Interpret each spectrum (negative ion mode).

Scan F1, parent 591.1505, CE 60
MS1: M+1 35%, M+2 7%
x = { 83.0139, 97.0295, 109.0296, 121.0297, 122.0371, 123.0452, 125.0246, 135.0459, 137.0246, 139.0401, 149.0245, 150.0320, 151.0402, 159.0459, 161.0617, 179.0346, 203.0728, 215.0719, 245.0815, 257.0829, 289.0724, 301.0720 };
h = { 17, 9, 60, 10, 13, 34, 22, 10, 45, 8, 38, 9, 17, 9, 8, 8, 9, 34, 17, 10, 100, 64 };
ion = ["C4H3O2-", "C5H5O2-", "C6H5O2-", "C7H5O2-", "C7H6O2-•", "C7H7O2-", "C6H5O3-", "C8H7O2-", "C7H5O3-", "C7H7O3-", "C8H5O3-", "", "C8H7O3-", "C10H7O2-", "C10H9O2-", "C9H7O4-", "", "C13H11O3-", "C14H13O4-", "C15H13O4-", "C15H13O6-", "C16H13O6-"]
-> Composition C31H27O12-; not identified further. Likely class: Flavonoids. Confidence 1.00. RT 5.2 min.

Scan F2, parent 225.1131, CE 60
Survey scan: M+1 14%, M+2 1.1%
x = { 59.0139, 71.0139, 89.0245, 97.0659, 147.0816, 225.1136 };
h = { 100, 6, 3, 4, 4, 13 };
ion = ["C2H3O2-", "C3H3O2-", "", "C6H9O-", "", "precursor"]
-> Likely formula C12H18O4 ([M-H]-, ion C12H17O4-). Confidence 0.98. RT 5.2 min.
Ranked candidates for C12H18O4 [M-H]-: 12-hydroxyjasmonic acid, O=C(O)CC1CCC(=O)C1CC=CCCO (0.42) | 4'-hydroxyjasmonic acid, CC(O)C=CCC1C(=O)CCC1CC(=O)O (0.06) | something else (0.52)

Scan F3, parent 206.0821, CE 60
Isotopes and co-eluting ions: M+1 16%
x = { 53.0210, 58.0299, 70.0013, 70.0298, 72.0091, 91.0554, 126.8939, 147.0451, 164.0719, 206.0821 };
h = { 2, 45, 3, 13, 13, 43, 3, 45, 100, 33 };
ion = ["", "C2H4NO-", "", "C3H4NO-", "C2H2NO2-", "C7H7-", "", "C9H7O2- loss of C2H5NO", "C9H10NO2- loss of C2H2O", "precursor"]
-> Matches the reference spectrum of N-acetylphenylalanine. Formula C11H13NO3, ion [M-H]-, structure c1ccc(CC(N=C(C)O)C(=O)O)cc1. RT 5.2 min.

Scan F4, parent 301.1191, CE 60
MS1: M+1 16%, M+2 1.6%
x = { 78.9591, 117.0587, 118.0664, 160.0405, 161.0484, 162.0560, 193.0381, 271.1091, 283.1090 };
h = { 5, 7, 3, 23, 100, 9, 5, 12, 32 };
ion = ["", "", "", "C9H6NO2-", "C9H7NO2-•", "C9H8NO2-", "", "C15H15N2O3- loss of CH2O", "C16H15N2O3- loss of H2O"]
-> Ion formula probably C16H17N2O4-. Confidence 0.60. RT 5.3 min.
Ranked candidates for C16H18N2O4 [M-H]-: Cc1ncc(CO)c(C2NCCc3cc(O)c(O)cc32)c1O (0.16) | something else (0.84)

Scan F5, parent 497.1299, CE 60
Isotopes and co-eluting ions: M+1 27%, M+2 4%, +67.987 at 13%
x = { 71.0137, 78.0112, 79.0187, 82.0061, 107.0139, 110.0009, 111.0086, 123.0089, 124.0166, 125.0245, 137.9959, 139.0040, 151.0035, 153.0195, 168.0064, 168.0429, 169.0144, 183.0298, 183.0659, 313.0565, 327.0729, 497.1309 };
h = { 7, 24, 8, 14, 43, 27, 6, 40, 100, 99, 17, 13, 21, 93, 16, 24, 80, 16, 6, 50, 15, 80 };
ion = ["C3H3O2-", "", "C5H3O-", "C4H2O2-•", "", "", "C5H3O3-", "", "C6H4O3-•", "C6H5O3-", "", "", "", "C7H5O4-", "C7H4O5-•", "C8H8O4-•", "C7H5O5-", "C8H7O5-", "C9H11O4-", "C13H13O9-", "C14H15O9-", "precursor"]
-> Composition C22H25O13-; not identified further. Confidence 1.00. RT 5.3 min.

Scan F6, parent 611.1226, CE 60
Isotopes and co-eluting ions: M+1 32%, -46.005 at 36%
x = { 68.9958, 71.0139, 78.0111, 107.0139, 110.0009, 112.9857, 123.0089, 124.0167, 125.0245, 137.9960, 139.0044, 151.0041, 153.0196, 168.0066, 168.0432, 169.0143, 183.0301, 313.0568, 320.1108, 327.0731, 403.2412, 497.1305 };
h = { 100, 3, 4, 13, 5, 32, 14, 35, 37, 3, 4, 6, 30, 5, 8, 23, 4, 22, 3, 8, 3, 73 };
ion = ["CF3-", "", "", "", "", "C2F3O2-", "", "C6H4O3-•", "C6H5O3-", "", "", "", "C7H5O4-", "", "", "C7H5O5-", "C8H7O5-", "C13H13O9-", "", "", "", ""]
-> Composition C24H26F3O15-; not identified further. Another ion of the same compound would help confirm this. Confidence 0.98. RT 5.3 min.

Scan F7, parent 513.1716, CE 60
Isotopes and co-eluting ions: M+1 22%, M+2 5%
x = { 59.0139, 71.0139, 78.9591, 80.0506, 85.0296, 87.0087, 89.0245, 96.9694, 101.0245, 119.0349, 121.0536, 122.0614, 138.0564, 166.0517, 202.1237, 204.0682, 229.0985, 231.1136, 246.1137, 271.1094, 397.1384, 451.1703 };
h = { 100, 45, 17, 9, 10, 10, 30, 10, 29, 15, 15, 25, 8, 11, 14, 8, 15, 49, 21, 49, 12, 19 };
ion = ["C2H3O2-", "C3H3O2-", "", "C5H6N-", "C4H5O2-", "C3H3O3-", "C3H5O3-", "", "C4H5O3-", "C4H7O4-", "C7H7NO-•", "C7H8NO-", "C7H8NO2-", "C8H8NO3-", "C13H16NO-", "", "C13H13N2O2-", "C13H15N2O2-", "C14H16NO3-", "C15H15N2O3-", "C18H23NO9-•", ""]
-> Likely formula C22H30N2O12 ([M-H]-, ion C22H29N2O12-). Confidence 0.91. RT 5.3 min.

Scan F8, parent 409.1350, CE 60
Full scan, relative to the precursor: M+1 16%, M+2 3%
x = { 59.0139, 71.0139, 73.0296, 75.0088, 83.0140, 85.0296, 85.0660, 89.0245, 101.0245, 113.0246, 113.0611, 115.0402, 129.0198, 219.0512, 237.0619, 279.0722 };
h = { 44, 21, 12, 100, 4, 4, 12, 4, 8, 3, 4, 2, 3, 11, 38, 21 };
ion = ["C2H3O2-", "C3H3O2-", "C3H5O2-", "C2H3O3-", "", "", "C5H9O-", "C3H5O3-", "C4H5O3-", "", "", "", "", "C8H11O7-", "C8H13O8-", "C10H15O9-"]
-> Composition C16H25O12-; not identified further. Confidence 0.94. RT 5.3 min.

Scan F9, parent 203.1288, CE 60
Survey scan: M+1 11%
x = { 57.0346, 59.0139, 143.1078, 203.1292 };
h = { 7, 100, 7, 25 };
ion = ["C3H5O-", "C2H3O2-", "C8H15O2- loss of C2H4O2", "precursor"]
-> Composition C10H19O4-; not identified further. Confidence 1.00. RT 5.3 min.

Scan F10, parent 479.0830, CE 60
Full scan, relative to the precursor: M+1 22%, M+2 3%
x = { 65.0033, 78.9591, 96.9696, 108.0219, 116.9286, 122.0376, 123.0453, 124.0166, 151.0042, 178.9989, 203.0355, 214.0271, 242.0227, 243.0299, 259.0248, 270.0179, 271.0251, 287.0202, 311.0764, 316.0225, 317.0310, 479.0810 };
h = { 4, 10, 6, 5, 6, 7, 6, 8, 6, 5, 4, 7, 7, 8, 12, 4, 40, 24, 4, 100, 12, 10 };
ion = ["C4HO-", "", "", "", "", "", "", "", "", "", "C11H7O4-", "", "", "C13H7O5-", "C13H7O6-", "", "", "", "", "C15H8O8-•", "C15H9O8-", "precursor"]
-> Putatively Myricetin-3-O-galactoside (C21H20O13, [M-H]-): O=c1c(OC2OC(CO)C(O)C(O)C2O)c(-c2cc(O)c(O)c(O)c2)oc2cc(O)cc(O)c12 No standard was run, so an isomer is possible. RT 5.3 min.

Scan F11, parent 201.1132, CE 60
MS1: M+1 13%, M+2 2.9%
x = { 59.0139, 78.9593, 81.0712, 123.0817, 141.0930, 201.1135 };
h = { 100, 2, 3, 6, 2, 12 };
ion = ["C2H3O2-", "", "", "C8H11O- loss of C2H6O3", "", "precursor"]
-> Composition C10H17O4-; not identified further. Confidence 1.00. RT 5.4 min.

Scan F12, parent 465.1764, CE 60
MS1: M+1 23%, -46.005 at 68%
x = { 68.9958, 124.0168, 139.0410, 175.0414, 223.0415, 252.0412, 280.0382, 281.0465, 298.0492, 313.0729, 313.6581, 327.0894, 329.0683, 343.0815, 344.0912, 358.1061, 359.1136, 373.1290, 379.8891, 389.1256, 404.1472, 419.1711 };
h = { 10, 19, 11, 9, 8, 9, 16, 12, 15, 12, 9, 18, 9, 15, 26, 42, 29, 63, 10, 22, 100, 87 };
ion = ["", "C6H4O3-•", "C7H7O3-", "", "", "", "", "", "", "", "", "", "", "", "C18H16O7-•", "C19H18O7-•", "C19H19O7-", "C20H21O7- loss of C3H8O3", "", "C20H21O8- loss of C3H8O2", "C21H24O8-•", "C22H27O8- loss of CH2O2"]
-> Composition C23H29O10-; not identified further. Confidence 0.99. RT 5.4 min.

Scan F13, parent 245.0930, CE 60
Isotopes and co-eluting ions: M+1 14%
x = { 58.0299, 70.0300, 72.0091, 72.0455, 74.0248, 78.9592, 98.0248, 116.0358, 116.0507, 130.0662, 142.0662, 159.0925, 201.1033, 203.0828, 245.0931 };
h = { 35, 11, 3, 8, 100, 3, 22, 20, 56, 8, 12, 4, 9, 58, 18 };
ion = ["C2H4NO-", "C3H4NO-", "C2H2NO2-", "C3H6NO-", "C2H4NO2- glycinate", "", "C4H4NO2-", "C4H6NO3-", "C8H6N-", "C9H8N-", "C10H8N-", "C10H11N2- loss of C3H2O3", "C12H13N2O- loss of CO2", "C11H11N2O2- loss of C2H2O", "precursor"]
-> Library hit: N-Acetyltryptophan; C13H14N2O3; [M-H]-; CC(=O)NC(Cc1c[nH]c2ccccc12)C(=O)O. RT 5.4 min.

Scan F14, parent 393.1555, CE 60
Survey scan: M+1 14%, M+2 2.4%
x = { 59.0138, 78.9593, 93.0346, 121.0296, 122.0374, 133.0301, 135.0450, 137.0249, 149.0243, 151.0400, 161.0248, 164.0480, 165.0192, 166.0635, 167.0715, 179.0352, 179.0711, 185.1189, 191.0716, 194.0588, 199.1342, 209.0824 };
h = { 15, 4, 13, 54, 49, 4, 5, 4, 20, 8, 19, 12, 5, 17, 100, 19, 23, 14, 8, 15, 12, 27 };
ion = ["C2H3O2-", "", "C6H5O-", "C7H5O2-", "C7H6O2-•", "C8H5O2-", "C8H7O2-", "C7H5O3-", "C8H5O3-", "C8H7O3-", "C9H5O3-", "C9H8O3-•", "C8H5O4-", "C9H10O3-•", "C9H11O3-", "C9H7O4-", "C10H11O3-", "C10H17O3-", "C11H11O3-", "C10H10O4-•", "C11H19O3-", "C11H13O4-"]
-> Composition C20H25O8-; not identified further. Confidence 0.96. RT 5.4 min.

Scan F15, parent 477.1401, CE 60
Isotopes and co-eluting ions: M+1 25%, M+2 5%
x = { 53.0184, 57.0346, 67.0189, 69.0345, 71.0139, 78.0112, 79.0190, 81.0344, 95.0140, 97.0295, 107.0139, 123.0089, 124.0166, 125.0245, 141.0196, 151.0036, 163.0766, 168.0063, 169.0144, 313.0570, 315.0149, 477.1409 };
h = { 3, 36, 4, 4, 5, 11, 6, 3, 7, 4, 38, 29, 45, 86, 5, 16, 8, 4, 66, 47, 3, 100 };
ion = ["", "C3H5O-", "C4H3O-", "C4H5O-", "C3H3O2-", "", "C5H3O-", "", "C5H3O2-", "C5H5O2-", "", "", "C6H4O3-•", "C6H5O3-", "C6H5O4-", "", "C10H11O2-", "", "C7H5O5-", "C13H13O9-", "", "precursor"]
-> Composition C23H25O11-; not identified further. Confidence 1.00. RT 5.4 min.

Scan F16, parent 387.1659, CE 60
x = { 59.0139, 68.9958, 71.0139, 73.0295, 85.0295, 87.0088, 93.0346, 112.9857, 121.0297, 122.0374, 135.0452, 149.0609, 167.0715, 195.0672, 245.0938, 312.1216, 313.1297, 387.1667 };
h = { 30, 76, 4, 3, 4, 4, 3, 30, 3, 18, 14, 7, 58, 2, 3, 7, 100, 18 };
ion = ["C2H3O2-", "", "C3H3O2-", "", "C4H5O2-", "", "", "", "", "C7H6O2-•", "C8H7O2-", "C9H9O2-", "C9H11O3-", "", "", "", "C15H21O7- loss of C3H6O2", "precursor"]
-> Composition C18H27O9-; not identified further. Confidence 0.98. RT 5.4 min.

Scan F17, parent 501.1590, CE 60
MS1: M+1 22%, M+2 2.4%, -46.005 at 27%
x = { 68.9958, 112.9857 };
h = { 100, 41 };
ion = ["CF3-", "C2F3O2-"]
-> Composition C20H28F3O11-; not identified further. Another ion of the same compound would help confirm this. Confidence 0.96. RT 5.4 min.

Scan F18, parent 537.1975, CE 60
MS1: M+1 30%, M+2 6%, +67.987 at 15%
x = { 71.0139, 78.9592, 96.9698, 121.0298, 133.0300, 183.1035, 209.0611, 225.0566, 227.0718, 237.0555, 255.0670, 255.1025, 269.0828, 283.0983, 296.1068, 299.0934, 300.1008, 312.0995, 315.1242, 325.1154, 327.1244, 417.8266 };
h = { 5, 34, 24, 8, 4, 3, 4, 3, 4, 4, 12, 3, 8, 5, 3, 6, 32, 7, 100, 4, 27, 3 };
ion = ["C3H3O2-", "", "", "C7H5O2-", "", "", "", "", "C14H11O3-", "", "C15H11O4-", "", "C16H13O4-", "C17H15O4-", "", "C17H15O5-", "C17H16O5-•", "", "C18H19O5-", "", "C19H19O5-", ""]
-> Composition C26H33O12-; not identified further. Confidence 0.98. RT 5.4 min.

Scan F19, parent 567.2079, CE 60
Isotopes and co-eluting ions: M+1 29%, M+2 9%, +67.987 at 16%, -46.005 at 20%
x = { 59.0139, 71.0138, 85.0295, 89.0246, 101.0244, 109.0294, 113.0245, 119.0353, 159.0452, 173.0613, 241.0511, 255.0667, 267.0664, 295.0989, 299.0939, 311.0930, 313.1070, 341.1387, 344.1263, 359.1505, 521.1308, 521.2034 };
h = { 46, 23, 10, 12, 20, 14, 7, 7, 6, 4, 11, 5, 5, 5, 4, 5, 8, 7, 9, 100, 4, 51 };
ion = ["C2H3O2-", "C3H3O2-", "C4H5O2-", "C3H5O3-", "C4H5O3-", "C6H5O2-", "C5H5O3-", "C4H7O4-", "C10H7O2-", "C11H9O2-", "C14H9O4-", "C15H11O4-", "C16H11O4-", "", "", "C18H15O5-", "", "C20H21O5-", "", "C20H23O6-", "", "C26H33O11- loss of CH2O2"]
-> Composition C27H35O13-; not identified further. Confidence 1.00. RT 5.4 min.

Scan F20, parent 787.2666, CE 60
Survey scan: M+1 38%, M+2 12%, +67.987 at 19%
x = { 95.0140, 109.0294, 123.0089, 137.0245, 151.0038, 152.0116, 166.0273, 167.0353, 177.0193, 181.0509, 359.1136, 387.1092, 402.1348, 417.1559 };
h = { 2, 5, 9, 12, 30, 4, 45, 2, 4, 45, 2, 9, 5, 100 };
ion = ["", "C6H5O2-", "", "C7H5O3-", "", "", "C8H6O4-•", "C8H7O4-", "C9H5O4-", "C9H9O4-", "C19H19O7-", "C20H19O8-", "", "C22H25O8-"]
-> Putatively Eleutheroside E (C34H46O18, [M+HCOO]-): COc1cc(C2OCC3C(c4cc(OC)c(OC5OC(CO)C(O)C(O)C5O)c(OC)c4)OCC23)cc(OC)c1OC1OC(CO)C(O)C(O)C1O Regioisomers cannot be ruled out by MS2. RT 5.4 min.

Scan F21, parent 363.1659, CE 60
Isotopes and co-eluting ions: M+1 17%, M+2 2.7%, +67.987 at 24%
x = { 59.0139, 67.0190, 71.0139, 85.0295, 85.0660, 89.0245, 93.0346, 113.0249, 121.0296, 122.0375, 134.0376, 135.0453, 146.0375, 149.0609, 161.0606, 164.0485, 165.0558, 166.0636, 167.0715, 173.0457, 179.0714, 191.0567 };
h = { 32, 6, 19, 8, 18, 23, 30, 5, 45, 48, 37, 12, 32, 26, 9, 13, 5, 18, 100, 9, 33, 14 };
ion = ["C2H3O2-", "C4H3O-", "C3H3O2-", "C4H5O2-", "C5H9O-", "C3H5O3-", "C6H5O-", "C5H5O3-", "C7H5O2-", "C7H6O2-•", "C8H6O2-•", "C8H7O2-", "C9H6O2-•", "C9H9O2-", "C10H9O2-", "C9H8O3-•", "C9H9O3-", "C9H10O3-•", "C9H11O3-", "C7H9O5-", "C10H11O3-", "C7H11O6-"]
-> Ion formula probably C16H27O9-. Confidence 0.78. RT 5.4 min.

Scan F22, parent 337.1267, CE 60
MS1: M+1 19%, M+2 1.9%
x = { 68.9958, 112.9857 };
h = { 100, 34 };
ion = ["CH2NaO2-", "C2H2NaO4-"]
-> Composition C15H22NaO7-; not identified further. Another ion of the same compound would help confirm this. Confidence 0.96. RT 5.4 min.

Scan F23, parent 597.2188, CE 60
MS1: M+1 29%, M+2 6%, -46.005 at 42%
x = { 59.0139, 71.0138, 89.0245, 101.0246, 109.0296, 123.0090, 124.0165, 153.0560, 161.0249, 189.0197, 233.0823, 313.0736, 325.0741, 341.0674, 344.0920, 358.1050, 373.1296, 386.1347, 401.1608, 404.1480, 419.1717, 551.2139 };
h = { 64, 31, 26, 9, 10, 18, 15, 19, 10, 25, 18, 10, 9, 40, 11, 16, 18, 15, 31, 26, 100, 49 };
ion = ["C2H3O2-", "C3H3O2-", "C3H5O3-", "C4H5O3-", "C6H5O2-", "", "C6H4O3-•", "C8H9O3-", "C9H5O3-", "", "C13H13O4-", "", "", "", "", "C19H18O7-•", "C20H21O7-", "", "C22H25O7-", "C21H24O8-•", "C22H27O8-", "C27H35O12- loss of CH2O2"]
-> Composition C28H37O14-; not identified further. Confidence 1.00. RT 5.5 min.

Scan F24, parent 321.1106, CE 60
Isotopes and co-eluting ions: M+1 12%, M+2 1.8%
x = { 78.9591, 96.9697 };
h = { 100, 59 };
ion = ["O3P-", "H2O4P-"]
-> Likely formula C13H23O7P ([M-H]-, ion C13H22O7P-). Confidence 0.78. RT 5.5 min.

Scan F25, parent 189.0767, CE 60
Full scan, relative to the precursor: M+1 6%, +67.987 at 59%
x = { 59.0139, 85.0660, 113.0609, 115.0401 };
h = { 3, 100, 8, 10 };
ion = ["", "C5H9O-", "C6H9O2- loss of C2H4O3", "C5H7O3- loss of C3H6O2"]
-> Composition C8H13O5-; not identified further. Confidence 1.00. RT 5.5 min.

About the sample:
Organism: Quercus ilex
Mass spectrometer: Thermo Q Exactive Orbitrap
Study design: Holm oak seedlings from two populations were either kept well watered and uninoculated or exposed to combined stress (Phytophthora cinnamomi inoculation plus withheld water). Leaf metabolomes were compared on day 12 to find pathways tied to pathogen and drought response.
Method: negative mode
Time: day 12
Material: leaf
Treatment: combined stress (P. cinnamomi inoculation plus drought)
This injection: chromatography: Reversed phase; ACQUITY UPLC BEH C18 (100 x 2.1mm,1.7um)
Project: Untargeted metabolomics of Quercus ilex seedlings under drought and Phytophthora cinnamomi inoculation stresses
